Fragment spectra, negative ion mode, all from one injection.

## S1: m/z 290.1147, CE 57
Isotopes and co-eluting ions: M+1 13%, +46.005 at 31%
[61.987, 500]
[84.008, 69] "C3H2NO2-"
[97.040, 110] "C4H5N2O-"
[99.019, 180] "C3H3N2O2-"
[113.035, 614] "C4H5N2O2-"
[119.049, 169] "C8H7O-"
[125.035, 517] "C5H5N2O2-"
[184.072, 720] "C7H10N3O3-"
[227.103, 101]
[290.115, 999] "C14H16N3O4- (precursor)"
Result: Ion formula C14H16N3O4-; adduct and structure open. Eluted at 1.9 min.

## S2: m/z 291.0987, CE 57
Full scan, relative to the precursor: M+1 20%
[71.013, 91] "C3H3O2-"
[83.024, 53] "C3H3N2O-"
[113.035, 105] "C4H5N2O2-"
[119.049, 232] "C8H7O-"
[124.027, 53]
[125.035, 249] "C5H5N2O2-"
[141.066, 93] "C6H9N2O2-"
[185.057, 65] "C7H9N2O4-"
[219.077, 70] "C11H11N2O3- loss of C3H4O2"
[291.098, 999] "C14H15N2O5- (precursor)"
Result: Ion formula C14H15N2O5-; adduct and structure open. Class: Carboxylic acids and derivatives. Eluted at 1.9 min.

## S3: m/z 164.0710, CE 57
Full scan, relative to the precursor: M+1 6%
[72.008, 287] "C2H2NO2- loss of C7H8"
[106.028, 679] "C6H4NO- loss of C3H6O"
[147.031, 194]
[147.044, 999] "C9H7O2- loss of NH3"
[149.034, 119]
[164.071, 705] "C9H10NO2- (precursor)"
Result: [M-H]- of C9H11NO2: Phenylalanine, NC(Cc1ccccc1)C(=O)O. Eluted at 1.9 min.
Candidates for C9H11NO2 [M-H]-, with the chance of each: Phenylalanine, NC(Cc1ccccc1)C(=O)O 0.97; other 0.03

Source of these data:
MS platform: Thermo Q Exactive HF hybrid Orbitrap
This injection: medium: Brain Heart Infusion; material: bacterial growth medium; treatment: Midazolamhydrochloride; dose: 20 µM; run type: medium control
Data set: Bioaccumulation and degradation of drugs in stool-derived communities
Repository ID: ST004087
